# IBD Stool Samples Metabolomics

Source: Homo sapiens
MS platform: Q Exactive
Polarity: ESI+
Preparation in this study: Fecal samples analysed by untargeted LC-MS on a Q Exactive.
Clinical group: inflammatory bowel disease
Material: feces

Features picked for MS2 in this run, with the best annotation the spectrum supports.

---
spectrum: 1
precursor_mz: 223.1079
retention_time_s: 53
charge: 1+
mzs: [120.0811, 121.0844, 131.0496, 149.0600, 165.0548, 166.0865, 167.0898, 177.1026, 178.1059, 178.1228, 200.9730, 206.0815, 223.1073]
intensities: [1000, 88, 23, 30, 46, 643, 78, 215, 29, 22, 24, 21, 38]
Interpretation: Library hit: Glycyl-L-phenylalanine; C11H14N2O3; [M+H]+; NCC(=O)NC(Cc1ccccc1)C(=O)O.
Peaks: 120.0811 C8H10N+ phenylalanine immonium | 131.0496 C9H7O+ (C2H8N2O2 lost) | 149.0600 C9H9O2+ (piece *C(Cc1ccccc1)C(=O)O) | 165.0548 C9H9O3+ (C2H6N2 lost) | 166.0865 C9H12NO2+ (piece *NC(Cc1ccccc1)C(=O)O) | 177.1026 C10H13N2O+ (CH2O2 lost) | 223.1073 precursor

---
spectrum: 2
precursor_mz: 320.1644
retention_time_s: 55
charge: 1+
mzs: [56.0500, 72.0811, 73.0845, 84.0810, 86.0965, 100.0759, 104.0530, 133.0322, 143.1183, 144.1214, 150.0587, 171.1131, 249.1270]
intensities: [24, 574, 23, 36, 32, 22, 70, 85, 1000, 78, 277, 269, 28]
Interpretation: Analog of Leu-met (CSCCC(NC(=O)C(N)CC(C)C)C(=O)O); mass difference +57.0215, +C2H3NO. Formula C13H25N3O4S, [M+H]+. Treat the relationship as a lead only.
Peaks: 56.0500 C3H6N+ | 72.0811 C4H10N+ | 84.0810 C5H10N+ | 86.0965 C5H12N+ | 104.0530 C4H10NS+ | 133.0322 C5H9O2S+ | 143.1183 C7H15N2O+ | 150.0587 C5H12NO2S+

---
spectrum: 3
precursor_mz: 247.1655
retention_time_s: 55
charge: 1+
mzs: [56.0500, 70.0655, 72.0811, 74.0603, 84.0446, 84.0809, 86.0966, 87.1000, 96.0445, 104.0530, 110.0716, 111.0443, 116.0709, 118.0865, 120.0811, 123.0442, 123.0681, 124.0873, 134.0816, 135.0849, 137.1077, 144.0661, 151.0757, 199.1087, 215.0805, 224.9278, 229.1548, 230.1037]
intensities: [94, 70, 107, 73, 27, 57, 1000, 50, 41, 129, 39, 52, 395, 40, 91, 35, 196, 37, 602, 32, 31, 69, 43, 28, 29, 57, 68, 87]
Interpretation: The ion is C11H23N2O4+.
Peaks: 56.0500 C3H6N+ | 70.0655 C4H8N+ | 72.0811 C4H10N+ | 74.0603 C3H8NO+ | 84.0809 C5H10N+ | 86.0966 C5H12N+ | 96.0445 C5H6NO+ | 111.0443 C6H7O2+ | 116.0709 C5H10NO2+ | 120.0811 C8H10N+ | 123.0681 C7H9NO+• | 134.0816 C5H12NO3+ | 144.0661 C6H10NO3+ | 151.0757 C9H11O2+ (C2H12N2O2 lost) | 229.1548 C11H21N2O3+ (H2O lost)

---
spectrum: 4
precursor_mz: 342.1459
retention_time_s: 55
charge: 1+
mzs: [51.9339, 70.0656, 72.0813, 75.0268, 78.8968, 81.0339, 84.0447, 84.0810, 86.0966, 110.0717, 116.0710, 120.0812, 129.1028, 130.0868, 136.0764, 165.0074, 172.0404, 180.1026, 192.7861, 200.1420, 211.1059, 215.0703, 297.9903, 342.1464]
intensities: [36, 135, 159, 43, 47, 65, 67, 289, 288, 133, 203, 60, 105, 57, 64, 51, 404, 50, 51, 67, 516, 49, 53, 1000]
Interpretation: C13H25N3NaO4S+; most likely C13H25N3O4S as [M+Na]+. No structure assigned. This ion alone may not settle the call.
Peaks: 70.0656 C4H8N+ | 72.0813 C4H10N+ | 75.0268 C3H7S+ | 81.0339 C5H5O+ | 84.0447 C4H6NO+ | 84.0810 C5H10N+ | 86.0966 C5H12N+ | 110.0717 C5H8N3+ | 116.0710 C5H10NO2+ | 120.0812 C8H10N+ | 129.1028 C6H13N2O+ | 130.0868 C6H12NO2+ | 136.0764 C8H10NO+ | 180.1026 C10H14NO2+ | 200.1420 C12H19NNa+ | 211.1059 C8H16N2NaO3+ | 342.1464 precursor

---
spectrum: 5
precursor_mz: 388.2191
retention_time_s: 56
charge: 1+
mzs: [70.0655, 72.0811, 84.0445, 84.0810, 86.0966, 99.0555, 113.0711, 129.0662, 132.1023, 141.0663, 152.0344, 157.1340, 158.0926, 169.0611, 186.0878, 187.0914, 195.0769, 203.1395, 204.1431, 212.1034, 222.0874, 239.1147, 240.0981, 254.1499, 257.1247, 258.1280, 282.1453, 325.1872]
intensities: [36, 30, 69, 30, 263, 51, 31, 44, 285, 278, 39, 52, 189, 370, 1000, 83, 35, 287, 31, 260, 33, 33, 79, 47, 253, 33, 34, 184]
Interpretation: C16H30N5O6+; most likely C16H29N5O6 as [M+H]+. No structure assigned.
Peaks: 84.0445 C4H6NO+ | 86.0966 C5H12N+ | 99.0555 C4H7N2O+ | 129.0662 C5H9N2O2+ | 132.1023 C6H14NO2+ | 141.0663 C6H9N2O2+ | 157.1340 C8H17N2O+ | 158.0926 C6H12N3O2+ | 169.0611 C7H9N2O3+ | 186.0878 C7H12N3O3+ | 203.1395 C9H19N2O3+ | 212.1034 C9H14N3O3+ | 240.0981 C10H14N3O4+ | 254.1499 C12H20N3O3+ | 257.1247 C10H17N4O4+ | 325.1872 C15H25N4O4+ (CH5NO2 lost)
